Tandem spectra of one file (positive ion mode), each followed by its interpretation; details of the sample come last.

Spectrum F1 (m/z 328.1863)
- 50-100%: 183.1132 [C9H15N2O2+ (loss of C6H11NO3)], 72.0823
- 20-50%: 84.0457 [C4H6NO+], 118.0872 [C5H12NO2+]
- 5-20%: 55.0567, 138.0924 [C8H12NO+ (loss of C7H14N2O4)]
- 0-5%: 211.1093 [C10H15N2O3+ (loss of C5H11NO2)], 155.1133, 217.1541, 155.1244, 73.0463, 229.1451, 57.0619, 211.1015, 73.0335, 165.0939, 142.0677, 129.0640, 56.0555
ID: Ion C15H26N3O5+, likely [M+H]+ of C15H25N3O5; structure open. Retention time: 6.7 min.
Candidates, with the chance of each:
  CC(C)C(NC(=O)C(NC(=O)C1CCC(=O)N1)C(C)C)C(=O)O as [M+H]+ (in silico) (0.19)
  Glu-Val-Val, CC(C)C(NC(=O)C(NC(=O)C(N)CCC(=O)O)C(C)C)C(=O)O as [M+H-H2O]+ (0.11)
  something else (0.70)

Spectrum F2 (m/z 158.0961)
- 50-100%: 143.0740 [C10H9N+•]
- 20-50%: 115.0555 [C9H7+ (loss of C2H5N)], 158.0956 [C11H12N+ precursor]
- 5-20%: 117.0582 [C8H7N+•], 142.0651 [C10H8N+ (loss of CH4)], 89.0408, 130.0642 [C9H8N+ (loss of C2H4)], 128.0494 [C9H6N+ (loss of C2H6)], 116.0639, 90.0469, 156.0808, 91.0566
- 0-5%: 77.0402, 141.0603, 102.0471, 63.0243, 65.0419, 103.0553, 116.0485, 93.0584, 131.0811, 140.0462
ID: Composition C11H12N+; not identified further. May be an in-source fragment. Retention time: 6.8 min.

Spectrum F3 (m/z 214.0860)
- 50-100%: 167.0730 [C12H9N+•], 168.0810 [C12H10N+ (loss of CH2O2)]
- 20-50%: 154.0650 [C11H8N+ (loss of C2H4O2)], 166.0656 [C12H8N+ (loss of CH4O2)]
- 5-20%: 127.0539 [C10H7+ (loss of C3H5NO2)], 139.0545 [C11H7+ (loss of C2H5NO2)], 128.0502 [C9H6N+ (loss of C4H6O2)], 130.0644 [C9H8N+ (loss of C4H4O2)], 169.0889, 141.0682, 144.0813 [C10H10N+ (loss of C3H2O2)]
- 0-5%: 172.0792, 196.0780, 214.0885 [C13H12NO2+ precursor], 140.0507, 115.0527, 143.0731, 153.0592, 155.0705, 170.0944, 152.0612, 140.0656
ID: Composition C13H12NO2+; not identified further. Retention time: 6.8 min.

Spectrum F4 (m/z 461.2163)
- 50-100%: 231.1139 [C13H15N2O2+], 158.0962 [C11H12N+], 214.0848 [C11H10N4O+•]
- 20-50%: 188.0695 [C9H8N4O+•]
- 5-20%: 168.0810 [C12H10N+], 143.0734, 130.0674, 144.0807 [C10H10N+], 154.0665 [C11H8N+], 146.0618
- 0-5%: 156.0769, 157.0890, 183.0895, 167.0765, 169.0923, 196.0738, 185.1021, 172.0760, 170.0948, 74.0244, 187.1193, 170.0593
ID: Composition C26H29N4O4+; not identified further. Retention time: 6.8 min.

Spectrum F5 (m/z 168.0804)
- 50-100%: 139.0544 [C11H7+ (loss of CH3N)], 140.0500 [C10H6N+ (loss of C2H4)], 166.0653
- 20-50%: 115.0552 [C9H7+ (loss of C3H3N)]
- 5-20%: 90.9072, 140.0571, 94.0612, 93.0593, 72.9354
ID: Composition C12H10N+; not identified further. Retention time: 6.8 min.

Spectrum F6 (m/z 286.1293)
- 50-100%: 136.0619 [C5H6N5+ (loss of C9H10O2)]
- 20-50%: 151.0754 [C9H11O2+ (loss of C5H5N5)]
- 5-20%: 91.0557, 119.0533
- 0-5%: 70.0678, 119.0293, 119.0371, 65.0182
ID: Ion C14H16N5O2+, likely [M+H]+ of C14H15N5O2; structure open. Likely class: Imidazopyrimidines. Retention time: 6.9 min.

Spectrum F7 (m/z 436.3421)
- 50-100%: 149.0229 [C8H5O3+]
- 20-50%: 321.1669, 120.0816
- 5-20%: 121.0282 [C7H5O2+]
- 0-5%: 200.1135
ID: Composition C26H46NO4+; not identified further. Likely class: Benzene and substituted derivatives. Retention time: 7.0 min.

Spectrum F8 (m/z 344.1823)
- 50-100%: 86.0973 [C5H12N+], 140.0702 [C7H10NO2+], 132.1018 [C6H14NO2+], 185.0921 [C8H13N2O3+ (loss of C7H13NO3)]
- 20-50%: 327.0819, 74.0608 [C3H8NO+]
- 5-20%: 213.0798 [C13H11NO2+•], 344.1784 [C15H26N3O6+ precursor], 84.0461, 150.0581, 84.0802 [C5H10N+], 80.9726, 233.1411, 56.0585, 122.0526, 98.9812
- 0-5%: 112.0783, 56.0506 [C3H6N+], 215.1345
ID: Composition C15H26N3O6+; not identified further. Retention time: 7.0 min.

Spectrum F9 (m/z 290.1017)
- 50-100%: 103.0543 [C8H7+ (loss of C7H9NO5)], 272.0943 [C15H14NO4+ (loss of H2O)]
- 20-50%: 131.0488 [C9H7O+ (loss of C6H9NO4)], 124.0402 [C6H6NO2+ (loss of C9H10O3)], 79.0559, 77.0435, 107.0503 [C7H7O+ (loss of C8H9NO4)]
- 5-20%: 149.0609 [C9H9O2+ (loss of C6H7NO3)], 263.0830, 157.0895 [C11H11N+•], 217.1047, 226.0933, 171.0978, 130.0687
- 0-5%: 138.9793, 197.1239, 93.0741, 290.1004 [C15H16NO5+ precursor]
ID: Ion C15H16NO5+, likely [M+H]+ of C15H15NO5; structure open. Retention time: 7.2 min.
Candidates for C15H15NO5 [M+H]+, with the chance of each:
  O=C(O)C(Cc1ccccc1)n1cc(O)c(=O)cc1CO (in silico) (0.13)
  something else (0.87)

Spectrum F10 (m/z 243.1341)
- 50-100%: 84.0455 [C4H6NO+ (loss of C7H13NO3)], 86.0971 [C5H12N+ (loss of C6H7NO4)]
- 20-50%: 132.1010 [C6H14NO2+ (loss of C5H5NO2)], 197.1274 [C10H17N2O2+ (loss of CH2O2)]
- 5-20%: 56.0529, 129.0659 [C5H9N2O2+ (loss of C6H10O2)]
- 0-5%: 243.1321 [C11H19N2O4+ precursor], 141.0649, 152.1072 [C9H14NO+ (loss of C2H5NO3)], 113.0707, 225.1226 [C11H17N2O3+ (loss of H2O)], 155.0811
ID: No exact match. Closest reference: Pyroglutamylvaline, CC(C)C(NC(=O)C1CCC(=O)N1)C(=O)O ([M+H]+ 229.1183), shifted by +14.0157 (+CH2). Likely C11H18N2O4, observed as [M+H]+. Suggests one more CH2 (methylated form or homolog). The formula is firmer than the structure. Retention time: 7.2 min.

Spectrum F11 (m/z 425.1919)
- 50-100%: 389.1705 [C20H25N2O6+ (loss of 2 H2O)], 341.1533
- 20-50%: 264.1236 [C14H18NO4+ (loss of C6H11NO4)], 407.1808 [C20H27N2O7+ (loss of H2O)]
- 5-20%: 171.0767 [C7H11N2O3+], 353.1535, 246.1142 [C14H16NO3+ (loss of C6H13NO5)], 198.0852, 263.1448 [C19H19O+ (loss of CH10N2O7)], 228.1039 [C14H14NO2+ (loss of C6H15NO6)], 263.1325 [C18H17NO+•], 371.1523, 407.2135, 242.1112, 120.0831, 116.0721, 202.0859 [C12H12NO2+], 194.0837
- 0-5%: 371.1740, 186.0918 [C12H12NO+], 244.1059, 70.0689
ID: Ion C20H29N2O8+, likely [M+H]+ of C20H28N2O8; structure open. Likely class: Carboxylic acids and derivatives. Retention time: 7.4 min.
Candidates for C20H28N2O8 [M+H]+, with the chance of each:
  O=C(CNC(Cc1ccccc1)C(=O)N1CCCC1C(=O)O)C(O)C(O)C(O)CO (in silico) (0.13)
  O=C(O)C1CCCN1C(=O)C(Cc1ccccc1)NCC1(O)OC(CO)C(O)C1O (in silico) (0.04)
  something else (0.83)

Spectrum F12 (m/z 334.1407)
- 50-100%: 120.0806 [C8H10N+], 231.1118 [C13H15N2O2+ (loss of C3H5NO3)]
- 5-20%: 186.0868 [C7H12N3O3+ (loss of C9H8O2)], 84.0478, 103.0548 [C8H7+], 223.1022
- 0-5%: 158.0956 [C11H12N+ (loss of C5H8N2O5)], 246.8873, 70.0641, 103.0483, 84.0362, 172.8697, 186.0954, 259.0977
ID: Composition C16H20N3O5+; not identified further. Likely class: Polypeptides. Retention time: 7.5 min.

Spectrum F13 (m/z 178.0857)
- 50-100%: 160.0761 [C10H10NO+ (loss of H2O)], 132.0415, 132.0798 [C9H10N+ (loss of CH2O2)], 142.0642 [C10H8N+ (loss of 2 H2O)], 117.0568 [C8H7N+•], 115.0511, 77.0377 [C6H5+ (loss of C4H7NO2)]
- 20-50%: 140.0476, 118.9167, 118.0644 [C8H8N+ (loss of C2H4O2)], 116.0470, 130.0687, 51.0256
- 5-20%: 65.0384 [C5H5+ (loss of C5H7NO2)], 56.9705, 91.0553 [C7H7+ (loss of C3H5NO2)], 116.0395, 93.0530, 67.0409, 60.9882
- 0-5%: 178.0846 [C10H12NO2+ precursor], 113.0400
ID: Ion C10H12NO2+, likely [M+H]+ of C10H11NO2; structure open. Retention time: 7.6 min.
Candidates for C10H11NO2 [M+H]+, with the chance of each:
  3-hydroxy-1,3,4,5-tetrahydro-1-benzazepin-2-one, O=C1Nc2ccccc2CCC1O (0.14)
  3-(2-hydroxyethyl)-1,3-dihydroindol-2-one, O=C1Nc2ccccc2C1CCO (0.04)
  something else (0.82)

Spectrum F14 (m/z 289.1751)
- 50-100%: 158.0820 [C7H12NO3+ (loss of C6H13NO2)], 86.0977 [C5H12N+], 176.0910 [C7H14NO4+ (loss of C6H11NO)]
- 20-50%: 84.0447 [C4H6NO+]
- 5-20%: 69.0731, 204.0389, 156.8872
- 0-5%: 102.0532, 215.1340, 152.0020, 57.0595, 85.0349, 72.0833, 201.8846, 84.9536
ID: Ion C13H25N2O5+, likely [M+H]+ of C13H24N2O5; structure open. Likely class: Carboxylic acids and derivatives. Retention time: 7.7 min.
Candidates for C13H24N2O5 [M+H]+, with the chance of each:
  CCOC(=O)C(CCC(=O)O)NC(=O)C(N)C(C)CC (in silico) (0.13)
  something else (0.87)

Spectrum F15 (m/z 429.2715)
- 50-100%: 229.1564 [C11H21N2O3+]
- 20-50%: 314.1989
- 5-20%: 70.0662 [C4H8N+], 203.1034 [C8H15N2O4+], 199.1820 [C11H23N2O+], 199.1028 [C4H15N4O5+], 173.1293 [C8H17N2O2+], 281.0801, 86.0961 [C5H12N+], 129.0978
- 0-5%: 201.1267, 206.0919, 72.0806, 139.0875, 429.2765 [C20H37N4O6+ precursor], 98.9856, 316.1945, 185.0884
ID: Ion C20H37N4O6+, likely [M+H]+ of C20H36N4O6; structure open. Retention time: 7.8 min.

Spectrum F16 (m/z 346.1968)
- 50-100%: 187.1076 [C8H15N2O3+ (loss of C7H13NO3)]
- 20-50%: 72.0826
- 5-20%: 141.1035 [C7H13N2O+], 215.1023 [C9H15N2O4+ (loss of C6H13NO2)], 170.0847
- 0-5%: 132.1038, 86.0969 [C5H12N+], 55.0576, 128.0707 [C6H10NO2+], 74.0277, 169.0946, 329.0803, 253.9875, 231.1779, 143.1183, 130.0860, 116.0335
ID: Ion C15H28N3O6+, likely [M+H]+ of C15H27N3O6; structure open. Retention time: 7.9 min.

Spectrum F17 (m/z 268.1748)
- 50-100%: 145.0530, 85.0290 [C4H5O2+ (loss of C7H21NO4)], 127.0387 [C6H7O3+ (loss of C5H19NO3)]
- 20-50%: 109.0257, 163.0575, 61.0323, 97.0295 [C5H5O2+ (loss of C6H21NO4)], 69.0351
- 5-20%: 99.0522, 148.0451, 53.0456, 57.0354
- 0-5%: 55.0223
ID: The ion is best explained as C11H26NO6+. Retention time: 8.0 min.

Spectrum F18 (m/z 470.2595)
- 50-100%: 147.0763 [C5H11N2O3+]
- 20-50%: 130.0547, 86.0982, 183.1132 [C9H15N2O2+]
- 5-20%: 130.0469, 84.0433, 84.0498, 101.0697, 178.0752
ID: Composition C21H36N5O7+; not identified further. Likely class: Polypeptides. Retention time: 8.0 min.

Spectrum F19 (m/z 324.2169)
- 50-100%: 149.0230 [C8H5O3+ (loss of C10H25NO)]
- 20-50%: 279.0853
- 5-20%: 201.0399
- 0-5%: 279.1038, 57.0707, 57.0771, 171.0312
ID: Composition C18H30NO4+; not identified further. Likely class: Benzene and substituted derivatives. Retention time: 8.1 min.

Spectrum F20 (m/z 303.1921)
- 50-100%: 144.1011 [C7H14NO2+ (loss of C7H13NO3)]
- 20-50%: 69.0699 [C5H9+]
- 5-20%: 98.0967 [C6H12N+], 76.0417, 256.9963
- 0-5%: 86.0941, 185.9619
ID: Ion C14H27N2O5+, likely [M+H]+ of C14H26N2O5; structure open. Likely class: Carboxylic acids and derivatives. Retention time: 8.1 min.

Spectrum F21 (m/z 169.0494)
- 50-100%: 81.0344 [C5H5O+ (loss of C3H4O3)], 109.0291 [C6H5O2+ (loss of C2H4O2)]
- 20-50%: 53.0420
- 5-20%: 115.0551, 51.0242 [C4H3+ (loss of C4H6O4)], 53.0553
- 0-5%: 86.9651, 110.0331, 81.0724, 70.0685, 122.9533, 76.9311, 79.0592
ID: Ion C8H9O4+, likely [M+H]+ of C8H8O4; structure open. Retention time: 8.1 min.
Candidates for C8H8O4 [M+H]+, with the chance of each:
  Methyl 2,5-dihydroxybenzoate, COC(=O)c1cc(O)ccc1O (0.12)
  methyl 2-(5-formylfuran-2-yl)acetate, COC(=O)Cc1ccc(C=O)o1 (0.10)
  5-Acetoxymethyl-2-furaldehyde, CC(=O)OCc1ccc(C=O)o1 (0.10)
  5-(oxiran-2-yloxymethyl)furan-2-carbaldehyde, O=Cc1ccc(COC2CO2)o1 (0.08)
  something else (0.60)

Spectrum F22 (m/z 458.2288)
- 50-100%: 249.1615 [C14H21N2O2+], 136.0755 [C8H10NO+]
- 20-50%: 86.0981
- 5-20%: 345.1495 [C23H21O3+ (loss of CH11N3O3)], 458.2241 [C24H32N3O6+ precursor], 277.1478 [C19H19NO+•], 91.0571
- 0-5%: 277.1692
ID: Ion C24H32N3O6+, likely [M+H]+ of C24H31N3O6; structure open. Likely class: Polypeptides. Retention time: 8.4 min.
Candidates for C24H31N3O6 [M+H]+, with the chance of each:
  Tyr-Leu-Tyr, CC(C)CC(NC(=O)C(N)Cc1ccc(O)cc1)C(=O)NC(Cc1ccc(O)cc1)C(=O)O (0.45)
  something else (0.55)

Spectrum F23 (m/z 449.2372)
- 50-100%: 136.0765 [C8H10NO+]
- 20-50%: 431.2131, 116.0677
- 5-20%: 334.1741, 120.0813 [C8H10N+], 334.1900, 316.1545 [C18H22NO4+ (loss of C4H11N3O2)], 119.0495 [C8H7O+], 70.0678
- 0-5%: 86.0994
ID: Ion C22H33N4O6+, likely [M+H]+ of C22H32N4O6; structure open. Retention time: 8.6 min.

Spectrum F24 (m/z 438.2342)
- 50-100%: 323.1713 [C15H23N4O4+ (loss of C5H9NO2)], 210.0865 [C9H12N3O3+], 182.0961 [C13H12N+]
- 20-50%: 110.0712 [C5H8N3+]
- 0-5%: 438.2381 [C20H32N5O6+ precursor], 191.0160, 111.0487
ID: Ion C20H32N5O6+, likely [M+H]+ of C20H31N5O6; structure open. Likely class: Polypeptides. Retention time: 8.9 min.
Candidates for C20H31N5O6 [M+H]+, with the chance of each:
  CC(C)CC(NC(=O)C(Cc1cnc[nH]1)NC(=O)C(C)O)C(=O)N1CCCC1C(=O)O (in silico) (0.05)
  CCC(C)C(NC(=O)C(Cc1cnc[nH]1)NC(=O)C(C)O)C(=O)N1CCCC1C(=O)O (in silico) (0.05)
  something else (0.90)

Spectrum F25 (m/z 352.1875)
- 50-100%: 159.1133 [C7H15N2O2+ (loss of C10H11NO3)]
- 20-50%: 267.0801, 311.0686, 72.0833
- 5-20%: 120.0818 [C8H10N+], 187.1072 [C8H15N2O3+ (loss of C9H11NO2)], 166.0872 [C9H12NO2+ (loss of C8H14N2O3)], 195.0207, 114.0926 [C6H12NO+], 87.0572, 265.0638, 60.0480
- 0-5%: 239.1391 [C12H19N2O3+ (loss of C5H7NO2)], 224.9997, 123.9845, 209.0028, 55.0583, 169.0055, 181.0088, 223.0146, 153.9956, 166.9888
ID: Ion C17H26N3O5+, likely [M+H]+ of C17H25N3O5; structure open. Likely class: Polypeptides. Retention time: 8.9 min.
Candidates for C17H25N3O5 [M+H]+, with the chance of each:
  Ser-Val-Phe, CC(C)C(NC(=O)C(N)CO)C(=O)NC(Cc1ccccc1)C(=O)O (0.46)
  something else (0.54)

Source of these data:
Source given for the study: vinegar
Mass spectrometer: Agilent 5977B,  TripleTOF5600
Sample: material: commercial vinegar
Study: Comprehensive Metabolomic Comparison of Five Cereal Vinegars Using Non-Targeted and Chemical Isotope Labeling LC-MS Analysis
Keywords: GC-MS, LC-MS
